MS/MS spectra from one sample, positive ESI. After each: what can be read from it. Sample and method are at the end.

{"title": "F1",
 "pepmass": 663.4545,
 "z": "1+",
 "peakList": [[311.299,82],[384.149,54],[439.203,295],[440.209,111],[495.268,999,"C30H40O4P+"],[496.271,385],[497.273,54],[551.330,704,"C34H48O4P+"],[552.331,304],[553.329,98],[607.390,409],[608.396,226],[661.483,97],[663.461,193,"C42H64O4P+ precursor"]]}
Result: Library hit: Tris(2,4-di-tert-butylphenyl)phosphate; C42H63O4P; [M+H]+; CC(C)(C)c1ccc(OP(=O)(Oc2ccc(C(C)(C)C)cc2C(C)(C)C)Oc2ccc(C(C)(C)C)cc2C(C)(C)C)c(C(C)(C)C)c1. Retention time: 705 s.

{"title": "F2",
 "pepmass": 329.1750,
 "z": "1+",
 "peakList": [[105.070,60,"C8H9+"],[119.086,90,"C9H11+"],[123.045,158,"C7H7O2+"],[129.070,82,"C10H9+"],[131.086,85,"C10H11+"],[137.060,311,"C8H9O2+"],[143.086,90,"C11H11+"],[145.101,78,"C11H13+"],[147.044,63,"C9H7O2+"],[147.080,82,"C10H11O+"],[159.082,65,"C11H11O+"],[161.060,109,"C10H9O2+"],[209.097,62,"C15H13O+"],[213.092,134,"C14H13O2+"],[223.111,73],[225.127,66],[233.098,95,"C17H13O+ (C3H12O3 lost)"],[235.113,67,"C17H15O+ (C3H10O3 lost)"],[237.128,99,"C17H17O+ (C3H8O3 lost)"],[249.129,75,"C18H17O+ (C2H8O3 lost)"],[251.107,102,"C17H15O2+ (C3H10O2 lost)"],[251.143,81,"C18H19O+ (C2H6O3 lost)"],[253.123,75,"C17H17O2+ (C3H8O2 lost)"],[265.125,91],[267.140,121,"C18H19O2+ (C2H6O2 lost)"],[275.143,81],[293.154,265,"C20H21O2+ (2 H2O lost)"],[329.175,999,"C20H25O4+ precursor"]]}
Result: Ion formula C20H25O4+; adduct and structure open. (p = 0.99). Retention time: 286 s.

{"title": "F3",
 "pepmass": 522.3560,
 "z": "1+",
 "peakList": [[86.095,41],[104.108,144,"C5H14NO+"],[125.001,77,"C2H6O4P+"],[184.074,999,"C5H15NO4P+"],[185.076,39],[258.112,57],[339.292,65],[504.342,66],[522.356,192,"C26H53NO7P+ precursor"]]}
Result: LPC 18:1, C26H52NO7P, [M+H]+; lysophosphatidylcholine by its class-specific fragments. Retention time: 430 s.

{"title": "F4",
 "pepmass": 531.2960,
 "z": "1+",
 "peakList": [[95.086,34],[97.031,28],[121.102,27],[127.042,28],[135.044,31],[139.077,30],[143.086,29],[145.027,30],[145.047,43],[145.101,40,"C11H13+"],[163.041,37],[169.101,46,"C13H13+"],[175.077,32],[177.087,29],[183.115,34],[191.108,50,"C12H15O2+"],[197.132,40],[211.148,150,"C16H19+"],[229.121,223],[239.142,80],[239.180,189,"C18H23+"],[247.115,45],[257.151,69],[257.190,28],[267.176,134,"C19H23O+"],[285.185,999,"C19H25O2+"],[286.188,235],[531.292,34,"C30H43O8+ precursor"]]}
Result: Ion formula C30H43O8+; adduct and structure open. (p = 0.95). Retention time: 296 s.

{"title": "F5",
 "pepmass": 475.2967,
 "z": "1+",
 "peakList": [[147.116,41],[251.047,999,"C12H12O4P+"],[252.051,131],[307.110,963,"C16H20O4P+"],[308.112,136],[363.173,682,"C20H28O4P+"],[364.175,186],[419.235,77,"C24H36O4P+ (C4H8 lost)"]]}
Result: Likely formula C28H43O4P ([M+H]+, ion C28H44O4P+). Likely class: Organic phosphoric acids and derivatives. (p = 0.90). Retention time: 490 s.
Chance of each structure for C28H43O4P [M+H]+: 30% bis(2,4-ditert-butylphenyl) hydrogen phosphate, CC(C)(C)c1ccc(OP(=O)(O)Oc2ccc(C(C)(C)C)cc2C(C)(C)C)c(C(C)(C)C)c1 | 7% bis(2,6-ditert-butylphenyl) hydrogen phosphate, CC(C)(C)c1cccc(C(C)(C)C)c1OP(=O)(O)Oc1c(C(C)(C)C)cccc1C(C)(C)C | 4% CC(C)(C)CC(C)(C)c1ccc(OP(=O)(O)Oc2ccc(C(C)(C)CC(C)(C)C)cc2)cc1 | 3% bis(3,5-ditert-butylphenyl) hydrogen phosphate, CC(C)(C)c1cc(OP(=O)(O)Oc2cc(C(C)(C)C)cc(C(C)(C)C)c2)cc(C(C)(C)C)c1 | 56% other

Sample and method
Organism or sample type: Coffea arabica
Acquired on: maXis
Preparation in this study: Solid coffee extracted in ethanol-water 19:1, brewed coffee in ethanol-water 9:1 (FoodOmics protocol); sulfadimethoxine internal standard; C18 reverse-phase UHPLC, Bruker maXis Impact HD, ESI positive, MS/MS.
Method: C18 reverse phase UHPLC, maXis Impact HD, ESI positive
Material: brewed liquid coffee
Extract: ethanol-water (9:1)
Caffeine: caffeinated
Latitude and longitude as deposited: 32.87 N, 117.23 W
Dataset: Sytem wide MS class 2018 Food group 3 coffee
Tags: coffee, food, GFOP
